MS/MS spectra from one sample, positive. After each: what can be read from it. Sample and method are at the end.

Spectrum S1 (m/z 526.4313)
strong (>30%): 89.0598 227.2007 [C14H27O2+]
medium (5-30%): 85.1013 [C6H13+] 133.0860 177.1123 327.2016 [C14H31O8+] 509.4079
C27H60NO8+; most likely C27H56O8 as [M+NH4]+. No structure assigned. Class: Organooxygen compounds. RT = 656 s.
Structure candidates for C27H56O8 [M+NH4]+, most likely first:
- 0.45 CCCCCCCCCCCCCOCCOCCOCCOCCOCCOCCOCCO
- 0.06 CC(C)CCCCCCCCCCOCCOCCOCCOCCOCCOCCOCCO
- 0.49 none of these

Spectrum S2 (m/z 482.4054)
strong (>30%): 89.0598 133.0860 227.2007 [C14H27O2+]
medium (5-30%): 85.1013 [C6H13+] 177.1122 283.1753 [C12H27O7+] 465.3797 [C25H53O7+ loss of NH3]
C25H56NO7+; most likely C25H52O7 as [M+NH4]+. No structure assigned. Class: Organooxygen compounds. RT = 656 s.
Structure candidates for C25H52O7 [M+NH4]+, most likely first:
- 0.30 CCCCCCCCCCCCCOCCOCCOCCOCCOCCOCCO
- 0.09 CC(C)CCCCCCCCCCOCCOCCOCCOCCOCCOCCO
- 0.61 none of these

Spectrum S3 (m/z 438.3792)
strong (>30%): 89.0598 133.0860 227.2008 [C14H27O2+] 239.1491 [C10H23O6+]
medium (5-30%): 85.1014 [C6H13+] 177.1124 421.3531 [C23H49O6+ loss of NH3]
weak (<5%): 151.0967 [C6H15O4+] 195.1228
C23H52NO6+; most likely C23H48O6 as [M+NH4]+. No structure assigned. Class: Organooxygen compounds. RT = 658 s.
Structure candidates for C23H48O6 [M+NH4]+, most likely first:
- 0.45 2-[2-[2-[2-(2-tridecoxyethoxy)ethoxy]ethoxy]ethoxy]ethanol, CCCCCCCCCCCCCOCCOCCOCCOCCOCCO
- 0.55 none of these

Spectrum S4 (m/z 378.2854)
strong (>30%): 129.0183 [C5H5O4+] 185.0811 [C9H13O4+] 227.2009 [C14H27O2+]
medium (5-30%): 259.1542
weak (<5%): 89.0599 111.0077 157.0135
C19H40NO6+; most likely C19H36O6 as [M+NH4]+. No structure assigned. RT = 661 s

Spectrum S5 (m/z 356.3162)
strong (>30%): 95.0856 [C7H11+] 109.1013 [C8H13+] 127.1118 [C8H15O+] 175.1483 [C13H19+] 193.1589 [C13H21O+] 212.2011 [C13H26NO+] 228.1962 [C13H26NO2+]
medium (5-30%): 81.0701 [C6H9+] 83.0858 [C6H11+] 91.0543 [C7H7+] 93.0700 [C7H9+] 97.1013 [C7H13+] 111.0806 [C7H11O+] 111.1170 [C8H15+] 119.0855 [C9H11+] 121.1014 [C9H13+] 133.1012 [C10H13+] 135.1168 [C10H15+] 147.1171 [C11H15+] 151.1484 [C11H19+] 177.1640 [C13H21+] 195.1745 [C13H23O+] 211.1694 [C13H23O2+] 226.1805 [C13H24NO2+] 284.2589 [C17H34NO2+ loss of C4H8O] 289.2165 339.2900 [C21H39O3+ loss of NH3] 356.3182 [C21H42NO3+ (precursor)]
The ion is C21H42NO3+. RT = 665 s

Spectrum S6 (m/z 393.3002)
strong (>30%): 95.0492 [C6H7O+] 113.0598 [C6H9O2+] 221.1539 [C14H21O2+] 239.1644 [C14H23O3+]
medium (5-30%): 81.0701 [C6H9+] 95.0857 [C7H11+] 109.1013 [C8H13+] 119.0856 [C9H11+] 121.1013 [C9H13+] 145.1013 [C11H13+] 159.1172 [C12H15+] 161.1326 [C12H17+] 185.1327 [C14H17+] 203.1433 [C14H19O+]
weak (<5%): 107.0857 127.1119 133.1015 137.1331 147.0806 161.0966 163.1117 [C11H15O+]
The ion is C24H41O4+. RT = 666 s

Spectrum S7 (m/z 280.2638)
strong (>30%): 81.0702 [C6H9+] 83.0857 [C6H11+] 95.0857 [C7H11+] 97.1013 [C7H13+] 107.0856 [C8H11+] 108.0890 109.1014 [C8H13+] 111.1169 [C8H15+] 121.1014 [C9H13+] 123.1170 [C9H15+] 133.1014 [C10H13+] 245.2267 [C18H29+ loss of H2O + NH3] 263.2375 [C18H31O+ loss of NH3] 280.2635 [C18H34NO+ (precursor)]
medium (5-30%): 91.0545 [C7H7+] 93.0700 [C7H9+] 100.0758 [C5H10NO+] 105.0700 [C8H9+] 112.1202 114.0915 [C6H12NO+] 119.0856 [C9H11+] 135.1170 [C10H15+] 147.1169 [C11H15+] 149.1328 [C11H17+] 161.1326 163.1486 [C12H19+] 175.1486 179.1801 [C13H23+]
The ion is C18H34NO+. RT = 672 s

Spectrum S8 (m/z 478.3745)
strong (>30%): 199.1331 [C11H19O3+]
medium (5-30%): 75.0444 [C3H7O2+] 103.0754 [C5H11O2+] 109.1013 [C8H13+] 121.0862 [C5H13O3+] 139.1119 [C9H15O+] 155.1067 [C9H15O2+] 173.1176 [C9H17O3+] 181.1224 [C11H17O2+] 183.1382 [C11H19O2+] 213.1488 [C12H21O3+] 229.1437 [C12H21O4+] 273.1700 341.2693 385.2953 [C22H41O5+ loss of C3H11NO2]
weak (<5%): 99.0441 201.1489 [C11H21O3+] 275.1856 [C14H27O5+]
C25H52NO7+; most likely C25H48O7 as [M+NH4]+. No structure assigned. RT = 675 s

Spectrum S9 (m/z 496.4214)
strong (>30%): 89.0599 97.1013 [C7H13+] 117.0912 [C6H13O2+]
medium (5-30%): 81.0700 [C6H9+] 83.0857 [C6H11+] 85.1013 [C6H13+] 87.0442 [C4H7O2+] 93.0701 [C7H9+] 95.0856 [C7H11+] 99.0806 [C6H11O+] 101.0960 [C6H13O+] 107.0856 [C8H11+] 109.1012 [C8H13+] 111.1169 [C8H15+] 112.0757 113.1327 [C8H17+] 115.0753 [C6H11O2+] 119.0856 [C9H11+] 131.1068 [C7H15O2+] 133.0858 151.1117 [C10H15O+] 171.1745 [C11H23O+] 175.1331 [C9H19O3+] 199.1331 [C11H19O3+] 229.2167 [C14H29O2+] 233.1751 [C12H25O4+] 257.2483 [C16H33O2+] 479.3944 [C26H55O7+ loss of NH3]
C26H58NO7+; most likely C26H54O7 as [M+NH4]+. No structure assigned. Class: Organooxygen compounds. RT = 677 s.
Structure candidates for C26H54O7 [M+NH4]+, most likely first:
- 0.14 CCCCCCCCOCC(C)OCC(C)OCC(C)OCC(C)OCC(C)OCC(C)O (in silico)
- 0.07 CCCCCCCCOC(C)COC(C)COC(C)COC(C)COC(C)COC(C)CO
- 0.79 none of these

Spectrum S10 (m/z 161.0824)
strong (>30%): 120.0558 [C6H6N3+ loss of C2H3N] 121.0636 [C6H7N3+•] 161.0825 [C8H9N4+ (precursor)]
medium (5-30%): 79.0294 [C4H3N2+ loss of C4H6N2] 93.0449 [C5H5N2+ loss of C3H4N2] 134.0714 [C7H8N3+ loss of HCN] 138.0664
weak (<5%): 95.0605 96.0445 107.0605
The ion is C8H9N4+. RT = 680 s

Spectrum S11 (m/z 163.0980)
strong (>30%): 81.0450 [C4H5N2+ loss of C4H6N2] 82.0528 122.0714 [C6H8N3+ loss of C2H3N] 123.0791 [C6H9N3+•] 136.0870 [C7H10N3+ loss of HCN] 163.0980 [C8H11N4+ (precursor)]
medium (5-30%): 95.0605 [C5H7N2+ loss of C3H4N2] 97.0761 [C5H9N2+ loss of C3H2N2] 105.0336 140.0819
weak (<5%): 121.0760
The ion is C8H11N4+. RT = 689 s

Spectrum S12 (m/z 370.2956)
strong (>30%): 156.1022 [C8H14NO2+]
medium (5-30%): 112.1122 [C7H14N+] 128.0708 [C6H10NO2+] 130.1227 [C7H16NO+] 270.2431 [C16H32NO2+]
The ion is C21H40NO4+. RT = 690 s

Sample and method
Source given for the study: environmental samples
Acquired on: Q Exactive
Sample: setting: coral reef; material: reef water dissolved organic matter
Title: Moorea2021 Diel PearlJam Recharge
